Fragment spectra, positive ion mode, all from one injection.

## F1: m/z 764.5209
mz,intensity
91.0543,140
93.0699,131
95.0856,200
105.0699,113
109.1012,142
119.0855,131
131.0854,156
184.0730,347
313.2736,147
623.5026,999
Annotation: The ion is C43H75NO8P+. Likely class: Glycerophospholipids. (p = 1.00). Eluted at 3099 s.
Annotated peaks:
- 91.0543 = C7H7+
- 93.0699 = C7H9+
- 95.0856 = C7H11+
- 105.0699 = C8H9+
- 109.1012 = C8H13+
- 119.0855 = C9H11+
- 131.0854 = C10H11+
- 184.0730 = C5H15NO4P+
- 313.2736 = C19H37O3+
- 623.5026 = C41H67O4+

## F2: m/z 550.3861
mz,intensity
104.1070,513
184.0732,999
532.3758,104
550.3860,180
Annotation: Level 3: LPC 20:1 | C28H56NO7P | [M+H]+. Eluted at 1396 s.
Annotated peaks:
- 104.1070 = C5H14NO+
- 184.0732 = C5H15NO4P+
- 532.3758 = C28H55NO6P+ (loss of H2O)
- 550.3860 = C28H57NO7P+ precursor

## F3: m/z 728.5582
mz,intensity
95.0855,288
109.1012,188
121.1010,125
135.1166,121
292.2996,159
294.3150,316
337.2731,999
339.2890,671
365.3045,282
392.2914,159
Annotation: C41H79NO7P+; most likely C41H78NO7P as [M+H]+. No structure assigned. Likely class: Glycerophospholipids. (p = 0.98). Eluted at 3559 s.
Annotated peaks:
- 95.0855 = C7H11+
- 109.1012 = C8H13+
- 121.1010 = C9H13+
- 135.1166 = C10H15+
- 292.2996 = C20H38N+
- 294.3150 = C20H40N+
- 337.2731 = C21H37O3+
- 339.2890 = C21H39O3+
- 365.3045 = C23H41O3+
- 392.2914 = C20H43NO4P+

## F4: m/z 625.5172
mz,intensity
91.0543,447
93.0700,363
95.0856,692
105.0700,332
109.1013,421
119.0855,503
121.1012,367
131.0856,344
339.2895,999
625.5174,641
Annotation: C41H69O4+; most likely C41H70O5 as [M+H-H2O]+. No structure assigned. Likely class: Glycerolipids. (p = 0.98). Eluted at 2485 s.
Annotated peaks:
- 91.0543 = C7H7+
- 93.0700 = C7H9+
- 95.0856 = C7H11+
- 105.0700 = C8H9+
- 109.1013 = C8H13+
- 119.0855 = C9H11+
- 121.1012 = C9H13+
- 131.0856 = C10H11+
- 339.2895 = C21H39O3+
- 625.5174 = C41H69O4+ precursor

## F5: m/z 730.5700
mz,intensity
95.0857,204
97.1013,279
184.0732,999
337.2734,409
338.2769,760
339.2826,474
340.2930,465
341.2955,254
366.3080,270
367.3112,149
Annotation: Formula only (level 4): ion C41H81NO7P+; adduct uncertain. Eluted at 3469 s.
Annotated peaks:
- 95.0857 = C7H11+
- 97.1013 = C7H13+
- 184.0732 = C5H15NO4P+
- 337.2734 = C21H37O3+

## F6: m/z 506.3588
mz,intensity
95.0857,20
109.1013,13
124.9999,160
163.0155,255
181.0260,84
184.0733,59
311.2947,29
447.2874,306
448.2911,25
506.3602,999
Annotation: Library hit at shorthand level: LPC O-18:2 | C26H52NO6P | [M+H]+. The chain is known only by its carbons and double bonds. (ether lysophosphatidylcholine). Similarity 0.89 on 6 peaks. Eluted at 1358 s.
Annotated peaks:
- 124.9999 = C2H6O4P+
- 163.0155 = C5H8O4P+
- 181.0260 = C5H10O5P+
- 184.0733 = C5H15NO4P+
- 447.2874 = C23H44O6P+ (loss of C3H9N)
- 506.3602 = C26H53NO6P+ precursor

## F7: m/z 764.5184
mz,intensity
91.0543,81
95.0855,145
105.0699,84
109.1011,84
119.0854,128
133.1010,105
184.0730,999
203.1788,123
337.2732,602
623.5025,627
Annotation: The ion is C43H75NO8P+. Likely class: Glycerophospholipids. (p = 1.00). Eluted at 2967 s.
Annotated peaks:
- 91.0543 = C7H7+
- 95.0855 = C7H11+
- 105.0699 = C8H9+
- 109.1011 = C8H13+
- 119.0854 = C9H11+
- 133.1010 = C10H13+
- 184.0730 = C5H15NO4P+
- 203.1788 = C15H23+
- 337.2732 = C21H37O3+
- 623.5025 = C41H67O4+

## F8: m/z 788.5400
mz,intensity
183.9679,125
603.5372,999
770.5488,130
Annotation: PS 36:2, C42H78NO10P, [M+H]+; phosphatidylserine by its class-specific fragments. Eluted at 1801 s.
Annotated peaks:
- 603.5372 = C39H71O4+

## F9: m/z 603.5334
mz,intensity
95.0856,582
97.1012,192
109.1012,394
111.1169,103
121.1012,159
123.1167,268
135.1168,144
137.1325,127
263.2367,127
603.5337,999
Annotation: C39H71O4+; most likely C39H72O5 as [M+H-H2O]+. No structure assigned. Likely class: Glycerolipids. (p = 0.92). Eluted at 2924 s.
Annotated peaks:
- 95.0856 = C7H11+
- 97.1012 = C7H13+
- 109.1012 = C8H13+
- 111.1169 = C8H15+
- 121.1012 = C9H13+
- 123.1167 = C9H15+
- 135.1168 = C10H15+
- 137.1325 = C10H17+
- 263.2367 = C18H31O+
- 603.5337 = C39H71O4+ precursor

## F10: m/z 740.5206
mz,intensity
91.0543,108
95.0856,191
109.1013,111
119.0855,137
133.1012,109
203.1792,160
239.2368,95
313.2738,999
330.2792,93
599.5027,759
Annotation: The ion is C41H75NO8P+. Likely class: Glycerophospholipids. (p = 1.00). Eluted at 3117 s.
Annotated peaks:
- 91.0543 = C7H7+
- 95.0856 = C7H11+
- 109.1013 = C8H13+
- 119.0855 = C9H11+
- 133.1012 = C10H13+
- 203.1792 = C15H23+
- 239.2368 = C16H31O+
- 313.2738 = C19H37O3+
- 330.2792 = C22H36NO+
- 599.5027 = C39H67O4+

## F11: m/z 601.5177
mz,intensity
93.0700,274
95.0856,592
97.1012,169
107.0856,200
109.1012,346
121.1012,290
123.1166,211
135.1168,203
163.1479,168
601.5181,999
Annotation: C39H69O4+; most likely C39H70O5 as [M+H-H2O]+. No structure assigned. Likely class: Glycerolipids. (p = 0.96). Eluted at 2715 s.
Annotated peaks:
- 93.0700 = C7H9+
- 95.0856 = C7H11+
- 97.1012 = C7H13+
- 107.0856 = C8H11+
- 109.1012 = C8H13+
- 121.1012 = C9H13+
- 123.1166 = C9H15+
- 135.1168 = C10H15+
- 163.1479 = C12H19+
- 601.5181 = C39H69O4+ precursor

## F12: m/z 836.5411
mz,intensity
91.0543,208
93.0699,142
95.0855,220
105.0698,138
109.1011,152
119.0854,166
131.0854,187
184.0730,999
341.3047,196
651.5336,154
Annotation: [M+H]+ of PS 40:6, C46H78NO10P. (p = 0.97). Eluted at 2994 s.
Annotated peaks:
- 91.0543 = C7H7+
- 93.0699 = C7H9+
- 95.0855 = C7H11+
- 105.0698 = C8H9+
- 109.1011 = C8H13+
- 119.0854 = C9H11+
- 131.0854 = C10H11+
- 184.0730 = C5H15NO4P+
- 341.3047 = C21H41O3+

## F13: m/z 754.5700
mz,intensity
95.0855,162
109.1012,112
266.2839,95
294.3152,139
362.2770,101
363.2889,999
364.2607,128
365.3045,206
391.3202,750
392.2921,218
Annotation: [M+H]+ of PE O-38:4, C43H80NO7P. (p = 0.97). Eluted at 3511 s.
Annotated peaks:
- 95.0855 = C7H11+
- 109.1012 = C8H13+
- 266.2839 = C18H36N+
- 294.3152 = C20H40N+
- 363.2889 = C23H39O3+
- 364.2607 = C18H39NO4P+
- 365.3045 = C23H41O3+
- 391.3202 = C25H43O3+
- 392.2921 = C20H43NO4P+

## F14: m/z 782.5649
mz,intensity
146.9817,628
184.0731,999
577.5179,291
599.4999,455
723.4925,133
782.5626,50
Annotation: The ion is C42H82NNaO8P+. Likely class: Glycerophospholipids. (p = 0.97). Eluted at 3294 s.
Annotated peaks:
- 146.9817 = C2H5NaO4P+
- 599.4999 = C37H68NaO4+
- 723.4925 = C39H73NaO8P+ (loss of C3H9N)
- 782.5626 = C42H82NNaO8P+ precursor

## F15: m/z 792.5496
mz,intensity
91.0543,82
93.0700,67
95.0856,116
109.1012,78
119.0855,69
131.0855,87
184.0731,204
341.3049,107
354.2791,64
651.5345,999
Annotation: The ion is C45H79NO8P+. Likely class: Glycerophospholipids. (p = 1.00). Eluted at 3305 s.
Annotated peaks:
- 91.0543 = C7H7+
- 93.0700 = C7H9+
- 95.0856 = C7H11+
- 109.1012 = C8H13+
- 119.0855 = C9H11+
- 131.0855 = C10H11+
- 184.0731 = C5H15NO4P+
- 341.3049 = C21H41O3+
- 354.2791 = C24H36NO+
- 651.5345 = C43H71O4+

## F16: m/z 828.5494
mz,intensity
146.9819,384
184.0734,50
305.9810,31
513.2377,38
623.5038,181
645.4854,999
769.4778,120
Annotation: C46H80NNaO8P+; most likely C46H80NO8P as [M+Na]+. No structure assigned. Likely class: Glycerophospholipids. (p = 0.98). Eluted at 3039 s.
Annotated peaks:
- 146.9819 = C2H5NaO4P+
- 769.4778 = C43H71NaO8P+ (loss of C3H9N)

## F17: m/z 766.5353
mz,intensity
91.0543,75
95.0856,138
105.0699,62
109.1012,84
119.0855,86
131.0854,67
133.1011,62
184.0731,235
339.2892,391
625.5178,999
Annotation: The ion is C43H77NO8P+. Likely class: Glycerophospholipids. (p = 1.00). Eluted at 3149 s.
Annotated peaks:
- 91.0543 = C7H7+
- 95.0856 = C7H11+
- 105.0699 = C8H9+
- 109.1012 = C8H13+
- 119.0855 = C9H11+
- 131.0854 = C10H11+
- 133.1011 = C10H13+
- 184.0731 = C5H15NO4P+
- 339.2892 = C21H39O3+
- 625.5178 = C41H69O4+

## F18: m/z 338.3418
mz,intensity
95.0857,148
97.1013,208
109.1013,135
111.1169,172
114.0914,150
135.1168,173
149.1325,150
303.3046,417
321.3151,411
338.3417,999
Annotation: C22H44NO+; most likely C22H43NO as [M+H]+. No structure assigned. Likely class: Fatty Acyls. (p = 0.97). Eluted at 2081 s.
Annotated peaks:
- 95.0857 = C7H11+
- 97.1013 = C7H13+
- 109.1013 = C8H13+
- 111.1169 = C8H15+
- 114.0914 = C6H12NO+
- 135.1168 = C10H15+
- 149.1325 = C11H17+
- 303.3046 = C22H39+ (loss of H2O + NH3)
- 321.3151 = C22H41O+ (loss of NH3)
- 338.3417 = C22H44NO+ precursor

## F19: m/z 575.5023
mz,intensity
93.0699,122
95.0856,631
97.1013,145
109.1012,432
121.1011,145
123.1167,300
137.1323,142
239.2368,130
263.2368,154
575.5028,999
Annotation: The ion is C37H67O4+. Likely class: Glycerolipids. (p = 0.99). Eluted at 2666 s.
Annotated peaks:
- 93.0699 = C7H9+
- 95.0856 = C7H11+
- 97.1013 = C7H13+
- 109.1012 = C8H13+
- 121.1011 = C9H13+
- 123.1167 = C9H15+
- 137.1323 = C10H17+
- 239.2368 = C16H31O+
- 263.2368 = C18H31O+
- 575.5028 = C37H67O4+ precursor

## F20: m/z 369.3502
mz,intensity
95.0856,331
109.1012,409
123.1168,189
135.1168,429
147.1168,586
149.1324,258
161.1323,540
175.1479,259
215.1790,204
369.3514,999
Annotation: The ion is C27H45+. Likely class: Steroids and steroid derivatives. (p = 1.00). Eluted at 2966 s.
Annotated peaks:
- 95.0856 = C7H11+
- 109.1012 = C8H13+
- 123.1168 = C9H15+
- 135.1168 = C10H15+
- 147.1168 = C11H15+
- 149.1324 = C11H17+
- 161.1323 = C12H17+
- 175.1479 = C13H19+
- 215.1790 = C16H23+
- 369.3514 = C27H45+ precursor

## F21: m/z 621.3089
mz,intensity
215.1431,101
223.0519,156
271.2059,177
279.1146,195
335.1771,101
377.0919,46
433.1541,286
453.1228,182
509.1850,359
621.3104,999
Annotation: C33H51O7P2+; most likely C33H50O7P2 as [M+H]+. No structure assigned. Likely class: Benzene and substituted derivatives. (p = 0.96). Eluted at 2005 s.
Annotated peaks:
- 215.1431 = C15H19O+
- 223.0519 = C11H12O3P+
- 271.2059 = C19H27O+
- 279.1146 = C15H20O3P+
- 335.1771 = C19H28O3P+
- 377.0919 = C15H23O7P2+
- 433.1541 = C19H31O7P2+
- 453.1228 = C21H27O7P2+
- 509.1850 = C25H35O7P2+
- 621.3104 = C33H51O7P2+ precursor
Chance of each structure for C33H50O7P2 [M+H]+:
- CC(C)(C)c1ccc(OP2OCC3(CO2)COP(=O)(Oc2ccc(C(C)(C)C)cc2C(C)(C)C)OC3)c(C(C)(C)C)c1: 30%
- CC(C)(C)c1ccc(OP2(=O)OCC3(CO2)COP(=O)(c2ccc(C(C)(C)C)cc2C(C)(C)C)OC3)c(C(C)(C)C)c1 (in silico): 4%
- none of these: 66%

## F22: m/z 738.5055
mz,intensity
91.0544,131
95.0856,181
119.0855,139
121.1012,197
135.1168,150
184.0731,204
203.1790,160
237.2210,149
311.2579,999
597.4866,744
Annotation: The ion is C41H73NO8P+. Likely class: Glycerophospholipids. (p = 1.00). Eluted at 2886 s.
Annotated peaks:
- 91.0544 = C7H7+
- 95.0856 = C7H11+
- 119.0855 = C9H11+
- 121.1012 = C9H13+
- 135.1168 = C10H15+
- 184.0731 = C5H15NO4P+
- 203.1790 = C15H23+
- 237.2210 = C16H29O+
- 311.2579 = C19H35O3+
- 597.4866 = C39H65O4+

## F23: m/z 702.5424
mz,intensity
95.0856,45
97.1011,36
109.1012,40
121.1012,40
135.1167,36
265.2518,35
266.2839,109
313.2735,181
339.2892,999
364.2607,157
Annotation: C39H77NO7P+; most likely C39H76NO7P as [M+H]+. No structure assigned. Likely class: Glycerophospholipids. (p = 0.99). Eluted at 3441 s.
Annotated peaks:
- 95.0856 = C7H11+
- 266.2839 = C18H36N+
- 313.2735 = C19H37O3+
- 339.2892 = C21H39O3+
- 364.2607 = C18H39NO4P+

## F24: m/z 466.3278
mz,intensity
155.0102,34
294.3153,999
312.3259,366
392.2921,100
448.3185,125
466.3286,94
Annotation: C23H49NO6P+; most likely C23H48NO6P as [M+H]+. No structure assigned. Likely class: Glycerophospholipids. (p = 0.98). Eluted at 1501 s.
Annotated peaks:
- 294.3153 = C20H40N+
- 312.3259 = C20H42NO+
- 392.2921 = C20H43NO4P+ (loss of C3H6O2)
- 448.3185 = C23H47NO5P+ (loss of H2O)
- 466.3286 = C23H49NO6P+ precursor

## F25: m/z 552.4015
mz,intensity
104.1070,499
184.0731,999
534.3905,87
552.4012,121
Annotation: [M+H]+ of LPC 20:0, C28H58NO7P (rule-based lipid annotation). Branching and the place of the chain on the backbone are not determined. Eluted at 1687 s.
Annotated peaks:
- 104.1070 = C5H14NO+
- 184.0731 = C5H15NO4P+
- 534.3905 = C28H57NO6P+ (loss of H2O)
- 552.4012 = C28H59NO7P+ precursor

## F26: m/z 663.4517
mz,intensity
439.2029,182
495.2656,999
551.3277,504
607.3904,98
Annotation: [M+H]+, C42H63O4P, CC(C)(C)c1ccc(OP(=O)(Oc2ccc(C(C)(C)C)cc2C(C)(C)C)Oc2ccc(C(C)(C)C)cc2C(C)(C)C)c(C(C)(C)C)c1, Tris(2,4-di-tert-butylphenyl)phosphate [level 2]. Compound class: Organic phosphoric acids and derivatives. Eluted at 3444 s.
Annotated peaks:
- 439.2029 = C26H32O4P+
- 495.2656 = C30H40O4P+
- 551.3277 = C34H48O4P+
- 607.3904 = C38H56O4P+ (loss of C4H8)

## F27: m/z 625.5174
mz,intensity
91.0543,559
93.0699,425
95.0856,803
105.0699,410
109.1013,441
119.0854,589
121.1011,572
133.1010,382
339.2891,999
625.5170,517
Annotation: C41H69O4+; most likely C41H70O5 as [M+H-H2O]+. No structure assigned. Likely class: Glycerolipids. (p = 0.98). Eluted at 2618 s.
Annotated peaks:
- 91.0543 = C7H7+
- 93.0699 = C7H9+
- 95.0856 = C7H11+
- 105.0699 = C8H9+
- 109.1013 = C8H13+
- 119.0854 = C9H11+
- 121.1011 = C9H13+
- 133.1010 = C10H13+
- 339.2891 = C21H39O3+
- 625.5170 = C41H69O4+ precursor

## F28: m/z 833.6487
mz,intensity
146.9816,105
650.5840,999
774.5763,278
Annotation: C47H91N2NaO6P+; most likely C47H91N2O6P as [M+Na]+. No structure assigned. Likely class: Sphingolipids. (p = 0.98). Eluted at 3539 s.
Annotated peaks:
- 146.9816 = C2H5NaO4P+
- 774.5763 = C44H82NNaO6P+ (loss of C3H9N)

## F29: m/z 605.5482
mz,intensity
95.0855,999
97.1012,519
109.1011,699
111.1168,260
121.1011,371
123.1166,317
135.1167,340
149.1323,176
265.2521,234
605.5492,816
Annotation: C39H73O4+; most likely C39H74O5 as [M+H-H2O]+. No structure assigned. Likely class: Glycerolipids. (p = 0.95). Eluted at 3090 s.
Annotated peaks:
- 95.0855 = C7H11+
- 97.1012 = C7H13+
- 109.1011 = C8H13+
- 111.1168 = C8H15+
- 121.1011 = C9H13+
- 123.1166 = C9H15+
- 135.1167 = C10H15+
- 149.1323 = C11H17+
- 265.2521 = C18H33O+
- 605.5492 = C39H73O4+ precursor

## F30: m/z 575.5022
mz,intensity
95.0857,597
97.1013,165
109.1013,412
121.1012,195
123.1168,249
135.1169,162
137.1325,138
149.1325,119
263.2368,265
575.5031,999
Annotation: The ion is C37H67O4+. Likely class: Glycerolipids. (p = 0.99). Eluted at 3476 s.
Annotated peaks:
- 95.0857 = C7H11+
- 97.1013 = C7H13+
- 109.1013 = C8H13+
- 121.1012 = C9H13+
- 123.1168 = C9H15+
- 135.1169 = C10H15+
- 137.1325 = C10H17+
- 149.1325 = C11H17+
- 263.2368 = C18H31O+
- 575.5031 = C37H67O4+ precursor

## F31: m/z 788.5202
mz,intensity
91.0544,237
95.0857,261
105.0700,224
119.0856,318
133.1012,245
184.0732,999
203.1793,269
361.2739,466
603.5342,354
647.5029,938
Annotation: The ion is C45H75NO8P+. Likely class: Glycerophospholipids. (p = 1.00). Eluted at 2930 s.
Annotated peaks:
- 91.0544 = C7H7+
- 95.0857 = C7H11+
- 105.0700 = C8H9+
- 119.0856 = C9H11+
- 133.1012 = C10H13+
- 184.0732 = C5H15NO4P+
- 203.1793 = C15H23+
- 361.2739 = C23H37O3+
- 603.5342 = C39H71O4+
- 647.5029 = C43H67O4+

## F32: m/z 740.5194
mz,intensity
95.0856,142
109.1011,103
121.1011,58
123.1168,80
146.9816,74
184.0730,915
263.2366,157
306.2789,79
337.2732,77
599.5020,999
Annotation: The ion is C41H75NO8P+. Likely class: Glycerophospholipids. (p = 1.00). Eluted at 2995 s.
Annotated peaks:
- 95.0856 = C7H11+
- 109.1011 = C8H13+
- 121.1011 = C9H13+
- 123.1168 = C9H15+
- 184.0730 = C5H15NO4P+
- 263.2366 = C18H31O+
- 306.2789 = C20H36NO+
- 337.2732 = C21H37O3+
- 599.5020 = C39H67O4+

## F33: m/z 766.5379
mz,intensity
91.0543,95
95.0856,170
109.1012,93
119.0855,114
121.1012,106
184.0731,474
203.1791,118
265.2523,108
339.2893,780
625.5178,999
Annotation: The ion is C43H77NO8P+. Likely class: Glycerophospholipids. (p = 1.00). Eluted at 3210 s.
Annotated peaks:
- 91.0543 = C7H7+
- 95.0856 = C7H11+
- 109.1012 = C8H13+
- 119.0855 = C9H11+
- 121.1012 = C9H13+
- 184.0731 = C5H15NO4P+
- 203.1791 = C15H23+
- 265.2523 = C18H33O+
- 339.2893 = C21H39O3+
- 625.5178 = C41H69O4+

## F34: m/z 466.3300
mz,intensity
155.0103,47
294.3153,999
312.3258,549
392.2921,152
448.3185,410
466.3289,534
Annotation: C23H49NO6P+; most likely C23H48NO6P as [M+H]+. No structure assigned. Likely class: Glycerophospholipids. (p = 0.98). Eluted at 1565 s.
Annotated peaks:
- 155.0103 = C3H8O5P+
- 294.3153 = C20H40N+
- 312.3258 = C20H42NO+
- 392.2921 = C20H43NO4P+ (loss of C3H6O2)
- 448.3185 = C23H47NO5P+ (loss of H2O)
- 466.3289 = C23H49NO6P+ precursor

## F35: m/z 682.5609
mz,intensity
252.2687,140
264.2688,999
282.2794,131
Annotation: C40H76NO7+; most likely C40H77NO8 as [M+H-H2O]+. No structure assigned. Likely class: Sphingolipids. (p = 0.99). Eluted at 3034 s.
Annotated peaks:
- 252.2687 = C17H34N+
- 264.2688 = C18H34N+
- 282.2794 = C18H36NO+

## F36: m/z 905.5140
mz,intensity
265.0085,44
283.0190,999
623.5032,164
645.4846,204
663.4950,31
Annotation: [M+Na]+ of PI 38:6, C47H79O13P. (p = 0.98). Eluted at 2366 s.
Annotated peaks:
- 265.0085 = C6H11NaO8P+
- 283.0190 = C6H13NaO9P+

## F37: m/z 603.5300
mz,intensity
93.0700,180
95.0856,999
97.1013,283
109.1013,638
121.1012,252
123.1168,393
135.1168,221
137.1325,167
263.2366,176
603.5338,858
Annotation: C39H71O4+; most likely C39H72O5 as [M+H-H2O]+. No structure assigned. Likely class: Glycerolipids. (p = 0.92). Eluted at 3373 s.
Annotated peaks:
- 93.0700 = C7H9+
- 95.0856 = C7H11+
- 97.1013 = C7H13+
- 109.1013 = C8H13+
- 121.1012 = C9H13+
- 123.1168 = C9H15+
- 135.1168 = C10H15+
- 137.1325 = C10H17+
- 263.2366 = C18H31O+
- 603.5338 = C39H71O4+ precursor

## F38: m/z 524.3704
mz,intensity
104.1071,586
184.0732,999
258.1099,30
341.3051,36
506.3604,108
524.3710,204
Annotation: [M+H]+ of LPC 18:0, C26H54NO7P (rule-based lipid annotation). Eluted at 1422 s.
Annotated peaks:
- 104.1071 = C5H14NO+
- 184.0732 = C5H15NO4P+
- 506.3604 = C26H53NO6P+ (loss of H2O)
- 524.3710 = C26H55NO7P+ precursor

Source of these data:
Organism or sample type: Mus musculus
Instrument: LTQ Orbitrap Velos
Preparation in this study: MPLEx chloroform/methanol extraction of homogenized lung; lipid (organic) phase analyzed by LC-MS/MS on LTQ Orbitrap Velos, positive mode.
Material: lung
Method: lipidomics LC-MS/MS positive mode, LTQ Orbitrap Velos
Time: 4 days
Project: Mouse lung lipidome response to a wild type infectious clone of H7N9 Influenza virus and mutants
Keywords: omics, lipidomics, H7N9
